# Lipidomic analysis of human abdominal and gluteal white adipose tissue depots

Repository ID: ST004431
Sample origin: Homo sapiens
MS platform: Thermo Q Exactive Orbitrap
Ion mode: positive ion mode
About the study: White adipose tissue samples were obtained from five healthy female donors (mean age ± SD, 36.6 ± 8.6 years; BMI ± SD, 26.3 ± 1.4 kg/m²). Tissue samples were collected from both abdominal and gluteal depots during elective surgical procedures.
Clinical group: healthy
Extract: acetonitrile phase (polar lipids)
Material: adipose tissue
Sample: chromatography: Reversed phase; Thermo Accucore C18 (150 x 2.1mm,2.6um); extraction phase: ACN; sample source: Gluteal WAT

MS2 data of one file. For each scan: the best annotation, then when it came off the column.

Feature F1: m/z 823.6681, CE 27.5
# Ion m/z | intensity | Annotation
764.594 | 27 | C43H84NNaO6P+ (loss of C3H9N)
640.602 | 100 | C41H79NNaO2+
146.982 | 24 | C2H5NaO4P+
86.097 | 25 | C5H12N+
Annotation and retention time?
Likely formula C46H93N2O6P ([M+Na]+, ion C46H93N2NaO6P+). Confidence 0.90. Elutes at 912 s.

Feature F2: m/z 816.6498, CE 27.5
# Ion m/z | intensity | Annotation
186.078 | 7 | 
185.077 | 12 | 
184.074 | 100 | C5H15NO4P+
86.097 | 7 | C5H12N+
Identity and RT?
Likely formula C46H90NO8P ([M+H]+, ion C46H91NO8P+). Likely class: Glycerophospholipids. Confidence 1.00. Elutes at 848 s.

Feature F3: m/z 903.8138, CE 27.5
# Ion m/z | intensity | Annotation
606.546 | 32 | C38H72NO4+
605.543 | 45 | 
604.532 | 100 | C38H70NO4+
603.527 | 97 | 
602.523 | 49 | 
135.117 | 37 | C10H15+
121.102 | 35 | C9H13+
109.102 | 38 | C8H13+
97.102 | 29 | C7H13+
95.086 | 64 | C7H11+
83.086 | 47 | C6H11+
81.071 | 71 | C6H9+
69.071 | 32 | C5H9+
67.055 | 35 | C5H7+
What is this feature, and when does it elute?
The ion is C56H107N2O6+. Another ion of the same compound would help confirm this. Confidence 0.97. Elutes at 1240 s.

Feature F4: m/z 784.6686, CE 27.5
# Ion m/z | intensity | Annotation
282.280 | 11 | C18H36NO+
264.269 | 100 | C18H34N+
252.269 | 10 | C17H34N+
184.074 | 44 | 
Annotation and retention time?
hexosylceramide; HexCer 18:1;O2/22:0; C46H89NO8; [M+H]+. Elutes at 879 s.

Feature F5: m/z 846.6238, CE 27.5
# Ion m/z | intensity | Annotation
661.614 | 100 | C43H81O4+
265.253 | 9 | C18H33O+
123.117 | 11 | C9H15+
121.102 | 10 | C9H13+
111.117 | 10 | C8H15+
109.102 | 19 | C8H13+
97.102 | 16 | C7H13+
95.086 | 29 | C7H11+
85.102 | 13 | C6H13+
83.086 | 18 | C6H11+
81.071 | 22 | C6H9+
71.086 | 18 | C5H11+
69.071 | 12 | C5H9+
67.055 | 12 | C5H7+
Identity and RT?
The ion is C46H89NO10P+. Likely class: Glycerophospholipids. Confidence 0.99. Elutes at 805 s.

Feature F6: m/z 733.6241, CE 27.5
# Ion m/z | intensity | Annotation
185.077 | 6 | 
184.074 | 100 | C5H15NO4P+
86.097 | 5 | C5H12N+
Which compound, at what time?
Lipid: SM 36:0;O2 (C41H85N2O6P, [M+H]+). Elutes at 730 s.

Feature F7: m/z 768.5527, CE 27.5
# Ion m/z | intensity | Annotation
725.510 | 7 | C39H75NaO8P+ (loss of C2H5N)
627.533 | 40 | C39H72NaO4+
605.552 | 38 | 
441.238 | 5 | C21H39NaO6P+
184.074 | 100 | 
164.009 | 73 | C2H8NNaO4P+
146.982 | 7 | C2H5NaO4P+
120.967 | 58 | 
97.102 | 5 | C7H13+
95.086 | 5 | C7H11+
86.097 | 9 | C5H12N+
85.102 | 5 | C6H13+
71.086 | 6 | C5H11+
57.071 | 4 | C4H9+
Which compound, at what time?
The ion is C41H80NNaO8P+. Confidence 0.97. Elutes at 775 s.

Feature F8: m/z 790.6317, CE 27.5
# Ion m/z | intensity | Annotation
186.078 | 16 | 
185.077 | 23 | 
184.074 | 100 | C5H15NO4P+
86.097 | 7 | C5H12N+
Which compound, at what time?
The ion is C44H89NO8P+. Confidence 1.00. Elutes at 868 s.

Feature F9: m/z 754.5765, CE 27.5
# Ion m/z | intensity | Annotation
392.293 | 24 | C20H43NO4P+
363.290 | 100 | C23H39O3+
307.300 | 9 | C21H39O+
294.316 | 15 | C20H40N+
184.074 | 45 | C5H15NO4P+
135.117 | 9 | C10H15+
121.102 | 12 | C9H13+
109.102 | 13 | C8H13+
107.086 | 10 | C8H11+
95.086 | 26 | C7H11+
93.071 | 12 | C7H9+
81.071 | 27 | C6H9+
69.071 | 10 | C5H9+
67.055 | 18 | C5H7+
Which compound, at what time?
The ion is C43H81NO7P+. Likely class: Glycerophospholipids. Confidence 1.00. Elutes at 771 s.

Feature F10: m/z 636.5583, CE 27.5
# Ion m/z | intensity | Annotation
601.519 | 42 | 
380.365 | 24 | 
352.332 | 20 | 
339.290 | 100 | C21H39O3+
337.274 | 77 | C21H37O3+
310.311 | 89 | C20H40NO+
282.280 | 48 | C18H36NO+
109.102 | 35 | C8H13+
97.102 | 27 | C7H13+
95.086 | 46 | C7H11+
83.086 | 25 | C6H11+
81.071 | 34 | C6H9+
71.061 | 21 | 
67.055 | 21 | C5H7+
What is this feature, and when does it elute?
The ion is C39H74NO5+. Likely class: Glycerolipids. Confidence 0.98. Elutes at 746 s.

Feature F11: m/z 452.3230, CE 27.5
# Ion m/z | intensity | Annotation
317.196 | 22 | 
255.160 | 14 | 
239.149 | 18 | C10H23O6+
217.108 | 22 | C10H17O5+
173.081 | 13 | C8H13O4+
163.133 | 73 | C8H19O3+
157.086 | 17 | C8H13O3+
155.071 | 68 | C8H11O3+
149.117 | 22 | C7H17O3+
145.123 | 64 | C8H17O2+
133.086 | 49 | C6H13O3+
107.071 | 20 | C4H11O3+
89.060 | 100 | C4H9O2+
57.071 | 10 | C4H9+
Annotation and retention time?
The ion is C22H46NO8+. Confidence 0.99. Elutes at 1812 s.

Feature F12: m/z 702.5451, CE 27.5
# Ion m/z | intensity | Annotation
364.262 | 19 | C18H39NO4P+
339.290 | 100 | C21H39O3+
311.258 | 7 | C19H35O3+
266.285 | 12 | C18H36N+
135.117 | 11 | C10H15+
121.102 | 11 | C9H13+
109.102 | 9 | C8H13+
97.102 | 10 | C7H13+
95.086 | 15 | C7H11+
83.086 | 14 | C6H11+
81.071 | 13 | C6H9+
69.071 | 12 | C5H9+
67.055 | 8 | C5H7+
57.071 | 7 | C4H9+
Annotation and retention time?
The ion is C39H77NO7P+. Likely class: Glycerophospholipids. Confidence 0.99. Elutes at 736 s.

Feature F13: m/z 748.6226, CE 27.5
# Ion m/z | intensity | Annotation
184.074 | 100 | C5H15NO4P+
86.097 | 4 | C5H12N+
Identity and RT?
ether phosphatidylcholine; PC O-34:0; C42H86NO7P; [M+H]+. Elutes at 841 s.

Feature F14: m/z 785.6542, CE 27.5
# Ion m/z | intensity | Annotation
184.074 | 100 | C5H15NO4P+
86.097 | 6 | C5H12N+
What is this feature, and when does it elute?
Lipid SM 40:2;O2 (C45H89N2O6P, [M+H]+); chains and positions are not fixed. Confidence 0.96. Elutes at 755 s.

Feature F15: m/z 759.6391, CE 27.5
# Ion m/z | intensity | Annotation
184.074 | 100 | C5H15NO4P+
86.097 | 5 | C5H12N+
What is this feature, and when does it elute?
Likely formula C43H87N2O6P ([M+H]+, ion C43H88N2O6P+). Likely class: Sphingolipids. Confidence 0.99. Elutes at 776 s.

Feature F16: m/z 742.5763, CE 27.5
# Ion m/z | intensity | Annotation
184.074 | 100 | C5H15NO4P+
146.982 | 5 | 
86.097 | 9 | C5H12N+
Annotation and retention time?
Likely formula C42H80NO7P ([M+H]+, ion C42H81NO7P+). Confidence 0.98. Elutes at 739 s.

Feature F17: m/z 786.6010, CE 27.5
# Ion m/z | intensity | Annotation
185.077 | 6 | 
184.074 | 100 | C5H15NO4P+
86.097 | 6 | C5H12N+
What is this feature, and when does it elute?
Level 3: PC 36:2 | C44H84NO8P | [M+H]+. Elutes at 774 s.

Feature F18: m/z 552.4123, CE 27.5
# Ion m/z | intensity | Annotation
239.149 | 17 | C10H23O6+
195.123 | 17 | C8H19O5+
191.180 | 23 | C14H23+
177.113 | 11 | C8H17O4+
149.118 | 12 | C7H17O3+
135.117 | 100 | C10H15+
133.086 | 65 | C6H13O3+
121.102 | 22 | C9H13+
109.102 | 12 | C8H13+
107.086 | 17 | C8H11+
96.964 | 13 | 
95.086 | 12 | C7H11+
89.060 | 60 | C4H9O2+
83.086 | 20 | C6H11+
Identity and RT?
Tentative composition C28H58NO9+. Confidence 0.64. Elutes at 2064 s.

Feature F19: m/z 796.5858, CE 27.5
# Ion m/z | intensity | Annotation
655.567 | 7 | C43H75O4+
184.074 | 100 | C5H15NO4P+
86.097 | 6 | C5H12N+
Identity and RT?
The ion is C45H83NO8P+. Confidence 0.94. Elutes at 750 s.

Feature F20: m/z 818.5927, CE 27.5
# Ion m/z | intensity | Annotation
633.583 | 100 | C41H77O4+
265.253 | 11 | C18H33O+
184.074 | 17 | C5H15NO4P+
146.982 | 16 | 
109.102 | 20 | C8H13+
97.102 | 20 | C7H13+
95.086 | 27 | C7H11+
85.102 | 16 | C6H13+
83.086 | 21 | C6H11+
81.071 | 20 | C6H9+
71.086 | 25 | C5H11+
69.071 | 16 | C5H9+
67.055 | 11 | C5H7+
57.071 | 20 | C4H9+
What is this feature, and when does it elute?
Likely formula C44H84NO10P ([M+H]+, ion C44H85NO10P+). Likely class: Glycerophospholipids. Confidence 0.96. Elutes at 726 s.
